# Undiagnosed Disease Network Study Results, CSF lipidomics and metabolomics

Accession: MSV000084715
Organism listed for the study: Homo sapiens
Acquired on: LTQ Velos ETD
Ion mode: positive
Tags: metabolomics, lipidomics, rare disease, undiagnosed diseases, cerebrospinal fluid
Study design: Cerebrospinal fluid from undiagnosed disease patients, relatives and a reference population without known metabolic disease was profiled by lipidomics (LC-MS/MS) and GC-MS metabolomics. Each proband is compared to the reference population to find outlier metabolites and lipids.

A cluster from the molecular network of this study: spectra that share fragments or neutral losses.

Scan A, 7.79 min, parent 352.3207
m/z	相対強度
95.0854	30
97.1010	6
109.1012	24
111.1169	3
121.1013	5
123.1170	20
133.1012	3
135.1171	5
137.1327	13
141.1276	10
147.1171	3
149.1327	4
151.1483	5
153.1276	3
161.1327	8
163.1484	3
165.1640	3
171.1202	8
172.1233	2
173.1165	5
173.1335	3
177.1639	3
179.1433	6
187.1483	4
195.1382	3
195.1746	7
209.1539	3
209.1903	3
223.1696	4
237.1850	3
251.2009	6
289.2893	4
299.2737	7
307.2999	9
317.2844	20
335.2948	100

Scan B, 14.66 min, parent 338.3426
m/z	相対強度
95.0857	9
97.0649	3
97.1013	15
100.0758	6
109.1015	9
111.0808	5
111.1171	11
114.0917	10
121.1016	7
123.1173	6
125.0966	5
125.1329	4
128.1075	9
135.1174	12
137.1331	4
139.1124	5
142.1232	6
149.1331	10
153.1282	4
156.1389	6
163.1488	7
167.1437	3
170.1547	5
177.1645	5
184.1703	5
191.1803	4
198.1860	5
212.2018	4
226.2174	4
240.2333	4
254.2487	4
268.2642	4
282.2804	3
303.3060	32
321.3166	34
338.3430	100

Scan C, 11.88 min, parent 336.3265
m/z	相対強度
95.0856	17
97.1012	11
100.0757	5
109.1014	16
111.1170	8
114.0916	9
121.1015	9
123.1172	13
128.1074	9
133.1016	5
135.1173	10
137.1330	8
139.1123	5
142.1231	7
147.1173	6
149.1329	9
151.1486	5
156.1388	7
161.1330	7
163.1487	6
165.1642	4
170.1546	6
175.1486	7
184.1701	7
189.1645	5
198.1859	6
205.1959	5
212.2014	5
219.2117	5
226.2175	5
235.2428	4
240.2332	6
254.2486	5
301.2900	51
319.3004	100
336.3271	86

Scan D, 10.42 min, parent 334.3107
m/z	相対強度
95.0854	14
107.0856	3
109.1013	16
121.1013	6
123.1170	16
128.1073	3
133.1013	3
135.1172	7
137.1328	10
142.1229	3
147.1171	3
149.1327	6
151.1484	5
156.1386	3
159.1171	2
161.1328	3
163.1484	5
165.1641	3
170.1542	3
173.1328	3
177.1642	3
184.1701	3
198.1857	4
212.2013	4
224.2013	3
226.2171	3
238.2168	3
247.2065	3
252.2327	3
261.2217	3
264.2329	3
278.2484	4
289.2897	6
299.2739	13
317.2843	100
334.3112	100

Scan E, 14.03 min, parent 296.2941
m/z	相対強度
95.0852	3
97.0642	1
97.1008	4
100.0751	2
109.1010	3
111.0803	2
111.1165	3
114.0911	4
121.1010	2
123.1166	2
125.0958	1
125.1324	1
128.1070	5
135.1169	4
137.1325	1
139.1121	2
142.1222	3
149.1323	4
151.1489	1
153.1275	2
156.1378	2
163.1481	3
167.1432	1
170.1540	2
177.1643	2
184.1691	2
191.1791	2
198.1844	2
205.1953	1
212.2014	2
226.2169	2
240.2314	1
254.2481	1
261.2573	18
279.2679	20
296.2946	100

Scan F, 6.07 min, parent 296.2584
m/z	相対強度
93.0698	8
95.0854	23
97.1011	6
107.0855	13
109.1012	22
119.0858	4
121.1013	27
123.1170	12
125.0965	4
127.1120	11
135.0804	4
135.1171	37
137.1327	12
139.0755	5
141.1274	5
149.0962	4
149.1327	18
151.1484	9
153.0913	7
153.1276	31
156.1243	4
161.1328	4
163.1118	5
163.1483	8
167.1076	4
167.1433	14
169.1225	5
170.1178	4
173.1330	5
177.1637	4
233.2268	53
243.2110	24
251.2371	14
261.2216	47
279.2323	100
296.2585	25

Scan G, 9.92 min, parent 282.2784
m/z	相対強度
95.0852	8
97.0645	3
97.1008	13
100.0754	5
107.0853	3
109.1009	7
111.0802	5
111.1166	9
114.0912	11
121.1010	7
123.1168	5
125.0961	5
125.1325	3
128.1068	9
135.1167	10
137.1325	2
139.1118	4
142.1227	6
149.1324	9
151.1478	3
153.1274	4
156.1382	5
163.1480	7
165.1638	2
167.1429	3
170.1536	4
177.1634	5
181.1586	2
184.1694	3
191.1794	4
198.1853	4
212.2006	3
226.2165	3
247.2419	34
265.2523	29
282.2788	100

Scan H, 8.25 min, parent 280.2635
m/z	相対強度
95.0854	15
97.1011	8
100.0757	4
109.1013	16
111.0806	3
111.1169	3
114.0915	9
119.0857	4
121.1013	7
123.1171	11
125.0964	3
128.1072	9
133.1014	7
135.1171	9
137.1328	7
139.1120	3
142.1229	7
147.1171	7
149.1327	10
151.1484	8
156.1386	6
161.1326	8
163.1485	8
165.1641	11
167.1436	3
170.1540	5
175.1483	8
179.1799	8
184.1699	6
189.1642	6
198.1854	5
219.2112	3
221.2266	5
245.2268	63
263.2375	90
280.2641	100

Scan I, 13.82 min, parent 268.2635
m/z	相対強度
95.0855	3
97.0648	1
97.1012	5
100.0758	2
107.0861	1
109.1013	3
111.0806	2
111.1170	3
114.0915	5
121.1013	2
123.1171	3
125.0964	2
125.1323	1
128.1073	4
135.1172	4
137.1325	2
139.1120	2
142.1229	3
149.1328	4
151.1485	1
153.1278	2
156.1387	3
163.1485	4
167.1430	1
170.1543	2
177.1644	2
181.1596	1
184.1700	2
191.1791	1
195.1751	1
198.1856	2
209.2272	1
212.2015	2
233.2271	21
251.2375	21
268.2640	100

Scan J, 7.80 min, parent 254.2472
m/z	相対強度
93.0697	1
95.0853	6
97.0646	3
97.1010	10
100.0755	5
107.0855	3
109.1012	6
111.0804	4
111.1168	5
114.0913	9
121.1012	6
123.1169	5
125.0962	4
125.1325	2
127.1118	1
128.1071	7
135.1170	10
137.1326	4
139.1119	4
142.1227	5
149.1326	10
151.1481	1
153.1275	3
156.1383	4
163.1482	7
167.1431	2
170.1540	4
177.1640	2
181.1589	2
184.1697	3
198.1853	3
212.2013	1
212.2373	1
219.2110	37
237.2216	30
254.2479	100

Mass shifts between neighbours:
B = E +C3H6 (42.0486)
B = H +C4H10 (58.0791)
E = I +C2H4 (28.0305)
C = E +C3H4 (40.0325)
G = I +CH2 (14.0148)
I = J +CH2 (14.0163)
C = D +H2 (2.0158)
F = J +C2H2O (42.0112)
A = D +H2O (18.0100)

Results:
B: Fragments: 321.3166 C22H41O+, 303.3060 C22H39+, 97.1013 C7H13+. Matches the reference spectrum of FA 22:1 amide: C22H43NO, ion [M+H]+. Compound class: fatty acid amide.
E: Composition C19H38NO+; not identified further.
H: Composition C18H34NO+; not identified further.
I: Peaks explained: 251.2375 C17H31O+, 233.2271 C17H29+, 97.1012 C7H13+. Composition C17H34NO+; not identified further.
C: Composition C22H42NO+; not identified further.
G: Fragments: 265.2523 C18H33O+, 247.2419 C18H31+, 114.0912 C6H12NO+, 97.1008 C7H13+. C18H35NO, seen as [M+H]+: FA 18:1 amide. (fatty acid amide)
J: C16H32NO+; most likely C16H31NO as [M+H]+. No structure assigned. Likely class: Fatty Acyls.
D: Composition C22H40NO+; not identified further.
F: Composition C18H34NO2+; not identified further.
A: Composition C22H42NO2+; not identified further.
